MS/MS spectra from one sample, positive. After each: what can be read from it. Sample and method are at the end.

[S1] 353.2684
81.070 690 C6H9+
93.070 550 C7H9+
95.086 703 C7H11+
107.086 384 C8H11+
109.101 353 C8H13+
121.101 567 C9H13+
135.117 455 C10H15+
163.148 356 C12H19+
243.211 722 C18H27+
261.221 999 C18H29O+
Result: Lipid MG 18:3 (C21H36O4, [M+H]+); chains and positions are not fixed. Observed at 10.6 min.

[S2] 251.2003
81.070 999 C6H9+
93.070 274 C7H9+
95.086 767 C7H11+
107.086 234 C8H11+
109.101 504 C8H13+
121.101 320 C9H13+
123.117 348 C9H15+
135.117 302 C10H15+
215.179 194 C16H23+
251.200 608 C16H27O2+ precursor
Result: Composition C16H27O2+; not identified further. Class: Fatty Acyls. Observed at 10.5 min.

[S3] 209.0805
91.055 28 C7H7+
120.057 39
137.060 29 C8H9O2+
148.052 51 C9H8O2+•
165.054 100 C9H9O3+
166.062 190 C9H10O3+•
176.047 43 C10H8O3+•
181.049 110 C9H9O4+
194.057 155 C10H10O4+•
209.081 999 C11H13O4+ precursor
Result: Level 3: related to the [M+H]+ ion of 4-Allylpyrocatechol, C=CCc1ccc(O)c(O)c1, with +C2H2O2 (+58.0055 Da). 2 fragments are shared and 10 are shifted. That gives C11H12O4 ([M+H]+). The link is tentative. Observed at 10.1 min.

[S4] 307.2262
81.070 74 C6H9+
95.086 72 C7H11+
109.065 194 C7H9O+
119.086 57 C9H11+
165.127 999 C11H17O+
177.127 69 C12H17O+
251.164 77 C15H23O3+
261.221 118 C18H29O+
289.216 359 C19H29O2+
307.227 674 C19H31O3+ precursor
Result: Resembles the [M+H-H2O]+ spectrum of FA 18:3;O (m/z 277.2162); the precursor differs by +CH2O. (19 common, 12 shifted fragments) That gives C19H31O3+. Treat the relationship as a lead only. Observed at 10.0 min.

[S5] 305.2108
81.070 140 C6H9+
95.086 85 C7H11+
109.065 65 C7H9O+
111.044 121 C6H7O2+
137.060 999 C8H9O2+
147.117 52 C11H15+
161.096 55 C11H13O+
175.112 48 C12H15O+
259.205 55 C18H27O+
305.207 53
Result: Composition C19H29O3+; not identified further. Observed at 10.3 min.

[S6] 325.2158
93.070 999 C7H9+
95.050 853 C6H7O+
95.086 703 C7H11+
107.086 541 C8H11+
121.065 477 C8H9O+
121.101 566 C9H13+
133.065 852 C9H9O+
137.096 676 C9H13O+
203.143 480 C14H19O+
215.143 491 C15H19O+
Result: Composition C22H29O2+; not identified further. Observed at 10.5 min.

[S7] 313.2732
81.070 176 C6H9+
83.086 143 C6H11+
85.102 222 C6H13+
89.060 45
95.086 283 C7H11+
97.102 86 C7H13+
109.101 140 C8H13+
123.117 67 C9H15+
257.247 84 C16H33O2+
313.273 999 C19H37O3+ precursor
Result: Composition C19H37O3+; not identified further. Class: Glycerolipids. Observed at 10.4 min.

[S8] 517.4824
81.070 832 C6H9+
83.086 332 C6H11+
95.086 999 C7H11+
97.102 377 C7H13+
109.101 685 C8H13+
111.117 173 C8H15+
121.101 240 C9H13+
123.117 351 C9H15+
135.117 199 C10H15+
445.440 244 C31H57O+
Result: Likely formula C31H64O5 ([M+H]+, ion C31H65O5+). Class: Fatty Acyls. Observed at 10.8 min.

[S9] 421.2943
81.070 57 C6H9+
85.029 999 C4H5O2+
93.070 22
95.086 57 C7H11+
103.039 42 C4H7O3+
109.102 32
121.101 27
141.055 348 C7H9O3+
421.295 126 C25H41O5+ precursor
Result: Level 4: C25H41O5+. Observed at 10.9 min.

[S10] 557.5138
81.070 999 C6H9+
93.070 280 C7H9+
95.086 959 C7H11+
109.101 606 C8H13+
121.101 568 C9H13+
123.117 274 C9H15+
135.117 617 C10H15+
149.132 343 C11H17+
485.471 449 C34H61O+
503.482 475 C34H63O2+
Result: Likely formula C34H68O5 ([M+H]+, ion C34H69O5+). Observed at 10.9 min.
Candidates for C34H68O5 [M+H]+, with the chance of each: 2-[2,2,3,3-tetrakis(2-hydroxyethyl)cyclotetracosyl]ethanol, OCCC1CCCCCCCCCCCCCCCCCCCCCC(CCO)(CCO)C1(CCO)CCO: 0.29; cyclotetratriacontane-1,1,2,2,3-pentol, OC1CCCCCCCCCCCCCCCCCCCCCCCCCCCCCCCC(O)(O)C1(O)O: 0.07; [2,2,3,3-tetrakis(hydroxymethyl)cyclononacosyl]methanol, OCC1CCCCCCCCCCCCCCCCCCCCCCCCCCC(CO)(CO)C1(CO)CO: 0.06; something else: 0.58

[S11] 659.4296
105.070 88 C8H9+
107.086 106 C8H11+
109.101 999 C8H13+
119.086 174 C9H11+
133.101 97 C10H13+
135.080 114 C9H11O+
145.101 95 C11H13+
147.080 132 C10H11O+
149.096 126 C10H13O+
157.101 136 C12H13+
Result: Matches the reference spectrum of Fucoxanthin. Formula C42H58O6, ion [M+H]+, structure CC(=O)OC1CC(C)(C)C(=C=CC(C)=CC=CC(C)=CC=CC=C(C)C=CC=C(C)C(=O)CC23OC2(C)CC(O)CC3(C)C)C(C)(O)C1. Compound class: Prenol lipids. Observed at 11.0 min.

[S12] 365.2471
95.086 245 C7H11+
105.070 232 C8H9+
119.086 303 C9H11+
121.101 223 C9H13+
133.065 999 C9H9O+
145.101 221 C11H13+
157.101 295 C12H13+
161.095 315 C11H13O+
203.143 385 C14H19O+
263.201 524 C17H27O2+
Result: Likely formula C25H32O2 ([M+H]+, ion C25H33O2+). Class: Prenol lipids. Observed at 10.9 min.
Candidates for C25H32O2 [M+H]+, with the chance of each: CC(C=O)=CC=CC=C(C)C=CC=C(C)C=CC1=C(C)C(=O)CCC1(C)C (in silico): 0.09; CC(C=CC1=C(O)CCCC1(C)C)=CC=CC(C)=Cc1ccc(O)c(C)c1: 0.04; something else: 0.87

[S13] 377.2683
81.070 337 C6H9+
131.086 389 C10H11+
133.101 354 C10H13+
145.101 351 C11H13+
159.117 348 C12H15+
187.148 361 C14H19+
201.164 496 C15H21+
267.210 907 C20H27+
285.221 999 C20H29O+
377.268 819 C23H37O4+ precursor
Result: Composition C23H37O4+; not identified further. Observed at 10.6 min.

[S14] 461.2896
81.070 351 C6H9+
85.029 899 C4H5O2+
131.086 527 C10H11+
145.101 417 C11H13+
159.117 366 C12H15+
173.132 380 C13H17+
187.148 426 C14H19+
201.164 688 C15H21+
267.210 756 C20H27+
285.221 999 C20H29O+
Result: Composition C27H41O6+; not identified further. Observed at 10.7 min.

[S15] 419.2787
81.070 185 C6H9+
85.029 999 C4H5O2+
93.070 171 C7H9+
95.086 149 C7H11+
109.065 163 C7H9O+
141.055 298 C7H9O3+
145.101 156 C11H13+
153.055 144 C8H9O3+
157.101 133 C12H13+
419.276 282 C25H39O5+ precursor
Result: Composition C25H39O5+; not identified further. Observed at 10.8 min.

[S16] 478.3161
85.029 999 C4H5O2+
91.055 333 C7H7+
93.070 313 C7H9+
117.070 301 C9H9+
119.086 355 C9H11+
131.085 493 C10H11+
145.101 400 C11H13+
159.117 323 C12H15+
201.164 469 C15H21+
267.210 331 C20H27+
Result: Composition C27H44NO6+; not identified further. Class: Glycerolipids. Observed at 10.7 min.

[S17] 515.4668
81.070 870 C6H9+
83.086 289 C6H11+
95.086 999 C7H11+
97.102 308 C7H13+
109.101 633 C8H13+
121.101 418 C9H13+
123.117 290 C9H15+
135.117 300 C10H15+
425.414 268 C31H53+
443.424 253 C31H55O+
Result: Likely formula C31H62O5 ([M+H]+, ion C31H63O5+). Observed at 10.6 min.
Candidates for C31H62O5 [M+H]+, with the chance of each: 2-[2,2,3,3-tetrakis(2-hydroxyethyl)cyclohenicosyl]ethanol, OCCC1CCCCCCCCCCCCCCCCCCC(CCO)(CCO)C1(CCO)CCO: 0.15; [2,2,3,3-tetrakis(hydroxymethyl)cyclohexacosyl]methanol, OCC1CCCCCCCCCCCCCCCCCCCCCCCC(CO)(CO)C1(CO)CO: 0.06; something else: 0.79

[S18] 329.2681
81.070 771 C6H9+
83.086 524 C6H11+
93.070 369 C7H9+
95.086 607 C7H11+
97.102 414 C7H13+
121.101 999 C9H13+
135.117 833 C10H15+
219.211 721 C16H27+
237.221 538 C16H29O+
311.258 547 C19H35O3+
Result: Composition C19H37O4+; not identified further. Class: Glycerolipids. Observed at 10.0 min.

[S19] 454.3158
81.070 280 C6H9+
85.029 999 C4H5O2+
93.070 339 C7H9+
95.086 244 C7H11+
107.086 244 C8H11+
121.101 293 C9H13+
141.055 357 C7H9O3+
163.148 261 C12H19+
243.211 513 C18H27+
261.221 367 C18H29O+
Result: Composition C25H44NO6+; not identified further. Observed at 10.8 min.

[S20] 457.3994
83.086 13
88.076 32 C4H10NO+
97.101 16
112.076 48 C6H10NO+
114.055 14
116.071 423 C5H10NO2+
158.081 160 C7H12NO3+
380.316 104 C23H42NO3+
398.326 214 C23H44NO4+
457.400 999 C26H53N2O4+ precursor
Result: Composition C26H53N2O4+; not identified further. Observed at 10.1 min.

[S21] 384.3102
86.061 26
133.101 33
141.127 31
296.294 33
306.279 132 C20H36NO+
307.263 20
324.290 999 C20H38NO2+
336.290 28
348.289 202 C22H38NO2+
366.301 54 C22H40NO3+
Result: Composition C22H42NO4+; not identified further. Observed at 10.4 min.

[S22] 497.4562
81.070 859 C6H9+
83.086 289 C6H11+
95.086 999 C7H11+
97.102 308 C7H13+
109.101 638 C8H13+
121.101 409 C9H13+
123.117 316 C9H15+
135.117 297 C10H15+
425.414 279 C31H53+
443.425 277 C31H55O+
Result: Composition C31H61O4+; not identified further. Observed at 10.7 min.

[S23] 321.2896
95.086 36 C7H11+
100.076 114 C5H10NO+
109.101 39 C8H13+
117.102 667 C5H13N2O+
123.117 70 C9H15+
135.117 40 C10H15+
149.132 338 C11H17+
205.195 93 C15H25+
222.221 27 C15H28N+
321.290 999 C20H37N2O+ precursor
Result: Likely formula C20H36N2O ([M+H]+, ion C20H37N2O+). Class: Prenol lipids. Observed at 10.7 min.

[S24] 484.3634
86.097 180
144.102 36
148.097 47 C6H14NO3+
222.133 999 C9H20NO5+
236.149 541 C10H22NO5+
397.282 30
466.353 149 C27H48NO5+
484.363 910 C27H50NO6+ precursor
Result: Level 3: LDGTS 17:2 | C27H49NO6 | [M+H]+. Observed at 10.2 min.

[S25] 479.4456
81.070 865 C6H9+
83.086 268 C6H11+
93.070 249 C7H9+
95.086 999 C7H11+
97.102 262 C7H13+
109.101 640 C8H13+
121.101 409 C9H13+
123.117 281 C9H15+
135.117 294 C10H15+
425.414 274 C31H53+
Result: Composition C31H59O3+; not identified further. Observed at 10.6 min.

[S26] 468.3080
76.076 105 C3H10NO+
81.070 47 C6H9+
83.086 36
85.102 45 C6H13+
95.086 77 C7H11+
97.102 33
104.107 53 C5H14NO+
109.102 43 C8H13+
313.273 999 C19H37O3+
327.289 266 C20H39O3+
Result: Composition C22H47NO7P+; not identified further. Class: Glycerophospholipids. Observed at 10.2 min.

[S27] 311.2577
81.070 369 C6H9+
83.086 327 C6H11+
93.070 158 C7H9+
95.086 342 C7H11+
97.102 263 C7H13+
107.086 138 C8H11+
109.101 146 C8H13+
121.101 269 C9H13+
135.117 234 C10H15+
311.259 999 C19H35O3+ precursor
Result: Composition C19H35O3+; not identified further. Class: Glycerolipids. Observed at 10.7 min.

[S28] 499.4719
81.070 820 C6H9+
83.086 331 C6H11+
95.086 999 C7H11+
97.102 353 C7H13+
109.101 624 C8H13+
111.117 163 C8H15+
121.101 233 C9H13+
123.117 310 C9H15+
135.117 195 C10H15+
445.440 184 C31H57O+
Result: Composition C31H63O4+; not identified further. Observed at 10.7 min.

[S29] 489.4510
81.070 820 C6H9+
83.086 304 C6H11+
95.086 999 C7H11+
97.102 336 C7H13+
109.101 622 C8H13+
121.101 278 C9H13+
123.117 340 C9H15+
135.117 244 C10H15+
137.132 154 C10H17+
417.409 240 C29H53O+
Result: Likely formula C29H60O5 ([M+H]+, ion C29H61O5+). Class: Fatty Acyls. Observed at 10.3 min.

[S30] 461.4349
81.070 905 C6H9+
85.029 397 C4H5O2+
93.070 313 C7H9+
95.086 999 C7H11+
109.101 578 C8H13+
121.101 437 C9H13+
135.117 319 C10H15+
201.164 269 C15H21+
267.210 289
285.221 384
Result: Composition C31H57O2+; not identified further. Observed at 10.6 min.

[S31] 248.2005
95.086 116 C7H11+
107.086 61 C8H11+
109.101 77 C8H13+
121.101 46 C9H13+
147.117 86 C11H15+
161.132 66 C12H17+
203.179 763 C15H23+
220.206 232 C15H26N+
225.043 53
248.201 999 C16H26NO+ precursor
Result: Likely formula C16H25NO ([M+H]+, ion C16H26NO+). Observed at 10.4 min.
Candidates for C16H25NO [M+H]+, with the chance of each: CC12CCCC3(C1)C(NC=O)=CC(C)(C)C3CC2: 0.28; C=C(C)C1CCC2(C)CCCC(=C)C2C1NC=O (in silico): 0.04; something else: 0.68

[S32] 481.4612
81.070 835 C6H9+
83.086 310 C6H11+
95.086 999 C7H11+
97.102 328 C7H13+
109.101 605 C8H13+
111.117 136 C8H15+
121.101 225 C9H13+
123.117 298 C9H15+
135.117 180 C10H15+
137.132 120 C10H17+
Result: Composition C31H61O3+; not identified further. Observed at 10.7 min.
Candidates, with the chance of each: 19,27-dimethyl-28-oxononacosanoic acid, CC(=O)C(C)CCCCCCCC(C)CCCCCCCCCCCCCCCCCC(=O)O as [M+H]+: 0.06; cyclohentriacontane-1,1,2,2-tetrol, OC1(O)CCCCCCCCCCCCCCCCCCCCCCCCCCCCCC1(O)O as [M+H-H2O]+: 0.04; something else: 0.90

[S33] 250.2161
81.070 55 C6H9+
93.070 34
95.086 131 C7H11+
109.101 139 C8H13+
123.117 211 C9H15+
135.117 138 C10H15+
149.132 996 C11H17+
165.978 33
205.195 738 C15H25+
250.216 999 C16H28NO+ precursor
Result: Composition C16H28NO+; not identified further. Observed at 10.1 min.

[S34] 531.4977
81.070 999 C6H9+
93.070 296 C7H9+
95.086 954 C7H11+
97.102 320 C7H13+
109.101 616 C8H13+
121.101 575 C9H13+
135.117 664 C10H15+
149.132 375 C11H17+
459.456 480 C32H59O+
477.467 634 C32H61O2+
Result: Likely formula C32H66O5 ([M+H]+, ion C32H67O5+). Observed at 10.8 min.

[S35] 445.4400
81.070 968 C6H9+
83.086 300 C6H11+
85.029 349
95.086 999 C7H11+
97.102 311 C7H13+
109.101 519 C8H13+
121.101 452 C9H13+
123.117 286 C9H15+
135.117 302 C10H15+
445.440 876 C31H57O+ precursor
Result: Tentative composition C31H57O+. Observed at 10.8 min.

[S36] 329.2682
81.070 695 C6H9+
83.086 452 C6H11+
95.086 531 C7H11+
107.086 374 C8H11+
121.101 999 C9H13+
135.117 804 C10H15+
149.132 361 C11H17+
219.211 748 C16H27+
237.221 505 C16H29O+
311.258 443 C19H35O3+
Result: Likely formula C19H36O4 ([M+H]+, ion C19H37O4+). Observed at 10.7 min.

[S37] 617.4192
93.070 85 C7H9+
107.086 116 C8H11+
109.101 999 C8H13+
119.086 144 C9H11+
121.101 117 C9H13+
135.080 127 C9H11O+
145.101 88 C11H13+
147.080 153 C10H11O+
157.101 100 C12H13+
167.106 92
Result: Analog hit: Fucoxanthin | CC(=O)OC1CC(C)(C)C(=C=CC(C)=CC=CC(C)=CC=CC=C(C)C=CC=C(C)C(=O)CC23OC2(C)CC(O)CC3(C)C)C(C)(O)C1 | [M+H]+ | delta -42.0106 | -C2H2O. 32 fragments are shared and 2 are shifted. Ion C40H57O5+, neutral C40H56O5. Most simply an acetyl group removed, position undetermined. The formula is firmer than the structure. Observed at 10.5 min.

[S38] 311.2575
81.070 408 C6H9+
83.086 366 C6H11+
93.070 163 C7H9+
95.086 360 C7H11+
97.102 271 C7H13+
107.086 149 C8H11+
109.101 155 C8H13+
121.101 275 C9H13+
135.117 235 C10H15+
311.258 999 C19H35O3+ precursor
Result: Composition C19H35O3+; not identified further. Class: Glycerolipids. Observed at 10.0 min.

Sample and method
Source given for the study: environmental samples
Instrument: Q Exactive
Study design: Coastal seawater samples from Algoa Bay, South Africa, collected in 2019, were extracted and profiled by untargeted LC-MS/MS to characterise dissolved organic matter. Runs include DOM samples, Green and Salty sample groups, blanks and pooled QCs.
Preparation in this study: Seawater solid-phase extraction on PPL cartridges, analysed by untargeted LC-MS/MS on a Q Exactive.
Extract: PPL solid-phase extraction
Material: coastal sea water DOM
Title: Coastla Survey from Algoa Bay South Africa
